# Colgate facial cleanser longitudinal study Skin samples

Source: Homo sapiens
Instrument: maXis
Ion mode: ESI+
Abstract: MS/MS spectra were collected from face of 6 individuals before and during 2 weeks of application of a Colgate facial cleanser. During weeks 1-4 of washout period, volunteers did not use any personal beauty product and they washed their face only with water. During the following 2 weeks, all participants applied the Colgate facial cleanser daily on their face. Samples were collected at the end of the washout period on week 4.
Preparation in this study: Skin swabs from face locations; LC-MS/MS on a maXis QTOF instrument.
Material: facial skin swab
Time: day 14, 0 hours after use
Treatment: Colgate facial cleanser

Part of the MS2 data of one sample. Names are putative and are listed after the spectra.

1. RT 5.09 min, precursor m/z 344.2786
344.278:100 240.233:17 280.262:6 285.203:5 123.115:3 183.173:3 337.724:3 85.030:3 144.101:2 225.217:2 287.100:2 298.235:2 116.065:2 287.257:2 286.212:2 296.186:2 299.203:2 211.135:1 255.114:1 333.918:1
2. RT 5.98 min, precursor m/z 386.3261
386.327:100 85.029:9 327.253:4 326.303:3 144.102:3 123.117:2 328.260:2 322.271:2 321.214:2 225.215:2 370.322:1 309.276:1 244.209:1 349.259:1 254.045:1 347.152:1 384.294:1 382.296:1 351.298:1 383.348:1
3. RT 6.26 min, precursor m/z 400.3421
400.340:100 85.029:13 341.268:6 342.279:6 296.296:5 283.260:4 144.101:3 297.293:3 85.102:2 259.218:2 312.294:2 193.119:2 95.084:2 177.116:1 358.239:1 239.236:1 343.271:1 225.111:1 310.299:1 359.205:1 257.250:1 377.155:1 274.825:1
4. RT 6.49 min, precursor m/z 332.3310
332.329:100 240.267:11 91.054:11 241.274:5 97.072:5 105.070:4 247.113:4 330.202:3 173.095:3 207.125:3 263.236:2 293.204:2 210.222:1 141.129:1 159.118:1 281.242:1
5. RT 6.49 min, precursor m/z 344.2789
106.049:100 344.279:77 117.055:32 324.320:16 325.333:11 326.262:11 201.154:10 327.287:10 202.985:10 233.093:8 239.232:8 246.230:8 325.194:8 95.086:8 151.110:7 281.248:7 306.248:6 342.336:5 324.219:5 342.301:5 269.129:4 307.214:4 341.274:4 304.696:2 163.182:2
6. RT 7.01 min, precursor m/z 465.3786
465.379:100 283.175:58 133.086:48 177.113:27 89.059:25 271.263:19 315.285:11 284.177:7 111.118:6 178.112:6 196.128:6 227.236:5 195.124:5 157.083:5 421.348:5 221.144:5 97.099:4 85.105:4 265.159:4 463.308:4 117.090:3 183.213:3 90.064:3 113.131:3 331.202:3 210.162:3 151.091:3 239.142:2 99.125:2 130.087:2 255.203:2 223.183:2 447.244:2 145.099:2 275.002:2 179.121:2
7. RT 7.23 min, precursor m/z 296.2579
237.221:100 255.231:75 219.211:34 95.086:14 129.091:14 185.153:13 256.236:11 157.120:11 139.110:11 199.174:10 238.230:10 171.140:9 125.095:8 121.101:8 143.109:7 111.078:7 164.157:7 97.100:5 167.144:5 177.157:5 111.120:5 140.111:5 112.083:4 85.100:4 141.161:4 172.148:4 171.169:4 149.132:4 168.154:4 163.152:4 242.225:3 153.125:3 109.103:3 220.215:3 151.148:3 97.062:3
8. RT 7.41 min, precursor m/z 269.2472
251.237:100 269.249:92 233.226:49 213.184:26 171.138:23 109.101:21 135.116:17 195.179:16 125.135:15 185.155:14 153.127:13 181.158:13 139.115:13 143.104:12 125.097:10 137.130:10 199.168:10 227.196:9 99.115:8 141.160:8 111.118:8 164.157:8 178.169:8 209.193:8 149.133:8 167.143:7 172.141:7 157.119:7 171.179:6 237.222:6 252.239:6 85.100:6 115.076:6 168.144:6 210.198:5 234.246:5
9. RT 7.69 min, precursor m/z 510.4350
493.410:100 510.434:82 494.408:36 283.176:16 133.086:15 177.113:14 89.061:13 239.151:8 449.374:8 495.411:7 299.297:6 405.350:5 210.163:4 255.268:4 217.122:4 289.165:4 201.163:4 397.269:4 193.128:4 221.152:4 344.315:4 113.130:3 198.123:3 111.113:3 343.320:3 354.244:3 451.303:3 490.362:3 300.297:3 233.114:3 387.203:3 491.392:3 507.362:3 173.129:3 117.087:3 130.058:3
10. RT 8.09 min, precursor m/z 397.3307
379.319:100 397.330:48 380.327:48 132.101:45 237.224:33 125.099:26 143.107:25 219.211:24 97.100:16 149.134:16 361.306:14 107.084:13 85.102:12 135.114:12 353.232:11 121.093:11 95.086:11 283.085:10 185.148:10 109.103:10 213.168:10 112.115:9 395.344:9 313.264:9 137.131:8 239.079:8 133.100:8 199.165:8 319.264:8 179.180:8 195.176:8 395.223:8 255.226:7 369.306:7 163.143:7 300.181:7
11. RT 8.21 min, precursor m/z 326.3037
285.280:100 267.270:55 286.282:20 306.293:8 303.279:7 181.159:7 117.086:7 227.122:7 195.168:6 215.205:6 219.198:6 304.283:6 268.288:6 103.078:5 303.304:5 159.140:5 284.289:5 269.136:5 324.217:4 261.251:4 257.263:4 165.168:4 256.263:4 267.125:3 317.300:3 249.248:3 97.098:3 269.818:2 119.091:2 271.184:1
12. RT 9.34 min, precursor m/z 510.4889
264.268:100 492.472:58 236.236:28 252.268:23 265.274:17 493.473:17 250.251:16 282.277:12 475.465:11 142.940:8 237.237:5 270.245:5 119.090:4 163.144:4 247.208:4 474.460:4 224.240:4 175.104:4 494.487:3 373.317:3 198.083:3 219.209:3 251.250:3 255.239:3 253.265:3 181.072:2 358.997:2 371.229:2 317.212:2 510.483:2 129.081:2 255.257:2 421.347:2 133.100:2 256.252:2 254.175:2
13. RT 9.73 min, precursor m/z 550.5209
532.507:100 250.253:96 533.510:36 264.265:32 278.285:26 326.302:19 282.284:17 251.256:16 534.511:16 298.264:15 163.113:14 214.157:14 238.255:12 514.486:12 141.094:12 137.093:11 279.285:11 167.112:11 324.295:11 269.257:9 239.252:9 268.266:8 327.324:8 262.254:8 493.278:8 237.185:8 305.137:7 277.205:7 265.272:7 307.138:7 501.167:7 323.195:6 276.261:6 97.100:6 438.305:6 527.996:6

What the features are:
1 (344.2786): Composition C19H38NO4+; not identified further. Class: Fatty Acyls.
Assigned peaks: 344.278 = precursor; 287.257 = C17H35O3+; 280.262 = C18H34NO+; 240.233 = C15H30NO+; 183.173 = C12H23O+; 144.101 = C7H14NO2+
2 (386.3261): [M+H]+ of CAR 15:0, C22H43NO4 (rule-based lipid annotation). Branching and the place of the chain on the backbone are not determined.
Assigned peaks: 386.327 = precursor; 327.253 = C19H35O4+; 326.303 = C20H40NO2+; 322.271 = C20H36NO2+; 309.276 = C20H37O2+; 144.102 = C7H14NO2+; 123.117 = C9H15+; 85.029 = C4H5O2+
3 (400.3421): [M+H]+ of CAR 16:0, C23H45NO4 (rule-based lipid annotation).
Assigned peaks: 400.340 = precursor; 341.268 = C20H37O4+; 296.296 = C19H38NO+; 239.236 = C16H31O+; 144.101 = C7H14NO2+; 95.084 = C7H11+; 85.102 = C6H13+; 85.029 = C4H5O2+
4 (332.3310): Benzyl-dimethyl-tetradecylammonium, CCCCCCCCCCCCCC[N+](C)(C)Cc1ccccc1 or a close isomer (C23H42N, [M]+).
Assigned peaks: 332.329 = precursor; 240.267 = C16H34N+; 210.222 = C14H28N+; 159.118 = C12H15+; 105.070 = C8H9+; 91.054 = C7H7+
Structure candidates, most likely first: Benzyl-dimethyl-tetradecylammonium, CCCCCCCCCCCCCC[N+](C)(C)Cc1ccccc1 as [M]+ 0.43; Piptamine(antibiotic), CCCCCCCCCCCCCCCN(C)Cc1ccccc1 as [M+H]+ 0.04; not listed 0.53
5 (344.2789): Composition C19H38NO4+; not identified further.
Assigned peaks: 344.279 = precursor; 281.248 = C18H33O2+; 117.055 = C5H9O3+; 106.049 = C3H8NO3+; 95.086 = C7H11+
6 (465.3786): Ion C25H53O7+, likely [M+H]+ of C25H52O7; structure open.
Assigned peaks: 465.379 = precursor; 283.175 = C12H27O7+; 271.263 = C17H35O2+; 227.236 = C15H31O+; 195.124 = C8H19O5+; 117.090 = C6H13O2+; 113.131 = C8H17+; 111.118 = C8H15+
Structure candidates for C25H52O7 [M+H]+, most likely first: CCCCCCCCCCCCCOCCOCCOCCOCCOCCOCCO 0.34; CC(C)CCCCCCCCCCOCCOCCOCCOCCOCCOCCO 0.13; not listed 0.53
7 (296.2579): Composition C18H34NO2+; not identified further. Another ion of the same compound would help confirm this.
Assigned peaks: 255.231 = C16H31O2+; 237.221 = C16H29O+; 219.211 = C16H27+; 185.153 = C11H21O2+; 167.144 = C11H19O+; 129.091 = C7H13O2+; 125.095 = C8H13O+; 121.101 = C9H13+; 97.100 = C7H13+; 95.086 = C7H11+; 85.100 = C6H13+
8 (269.2472): Composition C17H33O2+; not identified further.
Assigned peaks: 269.249 = precursor; 251.237 = C17H31O+; 237.222 = C16H29O+; 233.226 = C17H29+; 213.184 = C13H25O2+; 199.168 = C12H23O2+; 181.158 = C12H21O+; 171.138 = C10H19O2+; 167.143 = C11H19O+; 153.127 = C10H17O+; 135.116 = C10H15+; 125.097 = C8H13O+; 115.076 = C6H11O2+; 109.101 = C8H13+; 99.115 = C7H15+; 85.100 = C6H13+
9 (510.4350): Composition C27H60NO7+; not identified further.
Assigned peaks: 510.434 = precursor; 494.408 = C26H56NO7+; 493.410 = C27H57O7+; 283.176 = C12H27O7+; 255.268 = C17H35O+
10 (397.3307): Composition C24H45O4+; not identified further.
Assigned peaks: 397.330 = precursor; 379.319 = C24H43O3+; 319.264 = C21H35O2+; 219.211 = C16H27+; 179.180 = C13H23+; 143.107 = C8H15O2+; 137.131 = C10H17+; 133.100 = C10H13+; 107.084 = C8H11+; 97.100 = C7H13+; 95.086 = C7H11+; 85.102 = C6H13+
11 (326.3037): Composition C20H40NO2+; not identified further.
Assigned peaks: 285.280 = C18H37O2+; 181.159 = C12H21O+
12 (510.4889): Cer 18:1;O2/14:0, C32H63NO3, [M+H]+; ceramide by its class-specific fragments.
Assigned peaks: 510.483 = precursor; 282.277 = C18H36NO+; 264.268 = C18H34N+; 252.268 = C17H34N+; 250.251 = C17H32N+; 236.236 = C16H30N+
13 (550.5209): Ion C35H68NO3+, likely [M+H]+ of C35H67NO3; structure open. Class: Sphingolipids.
Assigned peaks: 532.507 = C35H66NO2+; 327.324 = C21H43O2+; 326.302 = C20H40NO2+; 278.285 = C19H36N+; 262.254 = C18H32N+; 250.253 = C17H32N+; 237.185 = C15H25O2+; 163.113 = C11H15O+; 97.100 = C7H13+
